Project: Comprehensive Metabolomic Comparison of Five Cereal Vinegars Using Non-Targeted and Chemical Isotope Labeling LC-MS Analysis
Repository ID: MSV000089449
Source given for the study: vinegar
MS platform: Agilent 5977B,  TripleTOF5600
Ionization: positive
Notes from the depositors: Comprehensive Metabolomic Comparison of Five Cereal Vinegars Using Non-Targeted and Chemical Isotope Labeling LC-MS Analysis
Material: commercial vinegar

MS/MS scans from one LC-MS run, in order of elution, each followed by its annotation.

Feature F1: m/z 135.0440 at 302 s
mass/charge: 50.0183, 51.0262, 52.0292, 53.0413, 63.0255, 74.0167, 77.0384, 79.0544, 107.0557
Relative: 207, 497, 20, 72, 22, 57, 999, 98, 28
ann: -, -, -, -, -, -, C6H5+ loss of C2H2O2, C6H7+ loss of C2O2, -
ID: Ion formula C8H7O2+; adduct and structure open.

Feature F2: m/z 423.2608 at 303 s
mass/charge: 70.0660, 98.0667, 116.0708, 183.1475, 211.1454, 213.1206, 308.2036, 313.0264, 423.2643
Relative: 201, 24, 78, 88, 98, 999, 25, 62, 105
ann: C4H8N+, -, C5H10NO2+, -, C11H19N2O2+, C5H17N4O5+, -, -, C21H35N4O5+ (precursor)
ID: Ion C21H35N4O5+, likely [M+H]+ of C21H34N4O5; structure open.
Structure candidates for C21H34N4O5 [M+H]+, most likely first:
  CCC(C)C(NC(=O)C1CCCN1)C(=O)N1CCCC1C(=O)N1CCCC1C(=O)O (in silico) 0.08
  CC(C)CC(NC(=O)C1CCCN1)C(=O)N1CCCC1C(=O)N1CCCC1C(=O)O (in silico) 0.04
  not listed 0.88

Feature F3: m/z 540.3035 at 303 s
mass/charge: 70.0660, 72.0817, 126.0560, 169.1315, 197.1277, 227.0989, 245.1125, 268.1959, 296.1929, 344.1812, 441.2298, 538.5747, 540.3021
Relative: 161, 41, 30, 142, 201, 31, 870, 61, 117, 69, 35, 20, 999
ann: C4H8N+, C4H10N+, -, -, C10H17N2O2+, -, C10H17N2O5+, -, C10H26N5O5+, C15H26N3O6+, -, -, C25H42N5O8+ (precursor)
ID: Ion C25H42N5O8+, likely [M+H]+ of C25H41N5O8; structure open.
Structure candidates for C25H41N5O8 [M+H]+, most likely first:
  CC(C)C(N)C(=O)N1CCCC1C(=O)NC(C(=O)N1CCCC1C(=O)NC(CCC(=O)O)C(=O)O)C(C)C (in silico) 0.17
  not listed 0.83

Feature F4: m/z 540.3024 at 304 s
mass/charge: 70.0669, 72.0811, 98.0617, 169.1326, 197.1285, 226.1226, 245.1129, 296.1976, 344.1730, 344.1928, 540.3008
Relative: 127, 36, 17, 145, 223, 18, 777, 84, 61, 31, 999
ann: -, C4H10N+, -, -, C10H17N2O2+, -, C10H17N2O5+, C15H26N3O3+, -, C14H26N5O5+, C25H42N5O8+ (precursor)
ID: Ion C25H42N5O8+, likely [M+H]+ of C25H41N5O8; structure open.
Structure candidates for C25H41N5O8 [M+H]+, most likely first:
  CC(C)C(N)C(=O)N1CCCC1C(=O)NC(C(=O)N1CCCC1C(=O)NC(CCC(=O)O)C(=O)O)C(C)C (in silico) 0.17
  not listed 0.83

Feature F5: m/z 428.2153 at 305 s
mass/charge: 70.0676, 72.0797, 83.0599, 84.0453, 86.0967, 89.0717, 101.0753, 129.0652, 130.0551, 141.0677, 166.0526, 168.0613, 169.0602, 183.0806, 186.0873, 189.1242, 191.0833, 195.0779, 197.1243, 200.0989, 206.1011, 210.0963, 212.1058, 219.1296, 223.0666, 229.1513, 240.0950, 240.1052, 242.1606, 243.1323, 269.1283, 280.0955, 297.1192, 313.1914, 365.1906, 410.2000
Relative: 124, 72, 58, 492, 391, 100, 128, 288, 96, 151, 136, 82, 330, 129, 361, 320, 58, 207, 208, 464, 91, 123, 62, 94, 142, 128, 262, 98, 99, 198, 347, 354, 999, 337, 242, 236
ann: -, C4H10N+, C4H7N2+, C4H6NO+, C5H12N+, C3H9N2O+, -, C5H9N2O2+, -, -, C11H6N2+•, C3H10N3O5+, C7H9N2O3+, C13H11O+, C7H12N3O3+, -, -, -, -, -, C8H16NO5+, -, -, -, -, C9H22N2NaO3+, C8H15N3NaO4+, -, -, C9H20N2NaO4+, -, C15H15NNaO3+, C15H18N2NaO3+, -, C16H28N3NaO5+•, -
ID: Ion formula C21H31N3NaO5+; adduct and structure open. Another ion of the same compound would help confirm this.

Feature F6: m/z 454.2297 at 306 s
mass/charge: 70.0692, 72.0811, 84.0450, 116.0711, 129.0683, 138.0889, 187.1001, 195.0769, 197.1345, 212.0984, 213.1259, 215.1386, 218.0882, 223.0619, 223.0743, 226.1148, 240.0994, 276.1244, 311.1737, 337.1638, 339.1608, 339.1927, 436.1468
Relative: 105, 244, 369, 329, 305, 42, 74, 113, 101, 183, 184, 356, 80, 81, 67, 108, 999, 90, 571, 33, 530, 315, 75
ann: -, C4H10N+, C4H6NO+, C5H10NO2+, -, -, -, C9H11N2O3+, -, -, C13H15N3+•, C10H19N2O3+, C6H12N5O4+, -, -, C5H16N5O5+, -, C15H18NO4+, -, -, -, C17H27N2O5+, -
ID: Ion C20H32N5O7+, likely [M+H]+ of C20H31N5O7; structure open.
Structure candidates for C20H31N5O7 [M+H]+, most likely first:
  CC(C)C(NC(=O)C(CCC(N)=O)NC(=O)C1CCC(=O)N1)C(=O)N1CCCC1C(=O)O (in silico) 0.17
  not listed 0.83

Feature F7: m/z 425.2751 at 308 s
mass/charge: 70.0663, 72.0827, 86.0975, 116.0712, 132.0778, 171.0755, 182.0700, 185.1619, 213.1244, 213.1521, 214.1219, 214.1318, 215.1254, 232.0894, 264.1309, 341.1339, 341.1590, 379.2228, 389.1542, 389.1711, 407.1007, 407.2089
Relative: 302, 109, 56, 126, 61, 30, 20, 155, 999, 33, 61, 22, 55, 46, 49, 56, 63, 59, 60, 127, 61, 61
ann: C4H8N+, -, C5H12N+, C5H10NO2+, C4H10N3O2+, -, -, -, C10H17N2O3+, -, C14H16NO+, -, -, -, -, -, -, C20H31N2O5+ loss of CH6N2, -, -, -, -
ID: Ion C21H37N4O5+, likely [M+H]+ of C21H36N4O5; structure open. Class: Polypeptides.
Structure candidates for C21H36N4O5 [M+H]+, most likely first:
  CC(C)CC(N)C(=O)NC(C(=O)N1CCCC1C(=O)N1CCCC1C(=O)O)C(C)C 0.23
  CCC(C)C(N)C(=O)NC(C(=O)N1CCCC1C(=O)N1CCCC1C(=O)O)C(C)C (in silico) 0.04
  not listed 0.73

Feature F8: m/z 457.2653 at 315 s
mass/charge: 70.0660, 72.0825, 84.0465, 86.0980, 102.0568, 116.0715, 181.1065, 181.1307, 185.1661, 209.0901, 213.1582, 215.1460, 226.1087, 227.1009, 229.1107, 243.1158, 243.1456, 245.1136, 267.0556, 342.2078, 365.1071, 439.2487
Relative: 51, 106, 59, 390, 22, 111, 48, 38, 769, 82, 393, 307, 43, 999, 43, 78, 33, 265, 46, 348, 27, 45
ann: C4H8N+, -, -, -, -, C5H10NO2+, C7H17O5+, -, C10H21N2O+, -, -, -, C11H16NO4+, -, -, C19H15+, -, C10H17N2O5+, -, C19H26N4O2+•, -, -
ID: Ion C21H37N4O7+, likely [M+H]+ of C21H36N4O7; structure open.
Structure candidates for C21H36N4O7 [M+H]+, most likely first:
  CC(C)CC(NC(=O)C(N)C(C)C)C(=O)NC(CCC(=O)O)C(=O)N1CCCC1C(=O)O (in silico) 0.08
  CCC(C)C(NC(=O)C(N)C(C)C)C(=O)NC(CCC(=O)O)C(=O)N1CCCC1C(=O)O (in silico) 0.05
  not listed 0.87

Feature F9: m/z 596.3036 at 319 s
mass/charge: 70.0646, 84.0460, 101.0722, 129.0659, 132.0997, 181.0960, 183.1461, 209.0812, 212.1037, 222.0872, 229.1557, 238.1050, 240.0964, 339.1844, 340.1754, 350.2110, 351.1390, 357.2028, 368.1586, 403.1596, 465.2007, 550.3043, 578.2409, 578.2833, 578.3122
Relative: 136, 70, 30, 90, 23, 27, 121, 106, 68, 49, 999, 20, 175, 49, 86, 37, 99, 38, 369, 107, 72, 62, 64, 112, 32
ann: C4H8N+, -, -, C5H9N2O2+, -, -, -, -, C9H14N3O3+, C10H12N3O3+, C11H21N2O3+, -, -, -, -, -, -, -, C15H22N5O6+, -, C21H29N4O8+, -, -, -, -
ID: Ion C26H42N7O9+, likely [M+H]+ of C26H41N7O9; structure open. Class: Polypeptides.

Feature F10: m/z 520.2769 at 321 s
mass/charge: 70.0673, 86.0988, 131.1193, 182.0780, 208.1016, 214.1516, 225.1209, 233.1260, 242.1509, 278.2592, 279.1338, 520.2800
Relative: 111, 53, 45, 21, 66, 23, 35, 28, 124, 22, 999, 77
ann: -, -, -, -, -, -, -, -, C11H20N3O3+, -, C14H19N2O4+, C25H38N5O7+ (precursor)
ID: Ion formula C25H38N5O7+; adduct and structure open.

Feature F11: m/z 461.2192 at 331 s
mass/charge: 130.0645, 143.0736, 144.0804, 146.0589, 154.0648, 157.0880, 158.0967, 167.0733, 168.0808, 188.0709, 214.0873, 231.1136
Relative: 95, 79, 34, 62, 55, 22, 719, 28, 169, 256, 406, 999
ann: C9H8N+, -, -, -, C11H8N+, -, C11H12N+, -, C12H10N+, C11H10NO2+, C13H12NO2+, C13H15N2O2+
ID: Ion formula C26H29N4O4+; adduct and structure open.

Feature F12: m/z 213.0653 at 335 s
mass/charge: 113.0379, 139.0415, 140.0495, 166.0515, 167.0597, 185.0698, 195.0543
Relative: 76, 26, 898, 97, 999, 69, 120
ann: C9H5+, -, C10H6N+ loss of C2H3NO2, -, C11H7N2+ loss of CH2O2, C11H9N2O+ loss of CO, C12H7N2O+ loss of H2O
ID: Ion C12H9N2O2+, likely [M+H]+ of C12H8N2O2; structure open.
Structure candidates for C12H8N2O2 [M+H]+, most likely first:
  1H-pyrrolo[3,2-h]quinoline-2-carboxylic acid, O=C(O)c1cc2ccc3cccnc3c2[nH]1 0.05
  9H-pyrido[3,4-b]indole-3-carboxylic acid, O=C(O)c1cc2c(cn1)[nH]c1ccccc12 0.05
  not listed 0.90
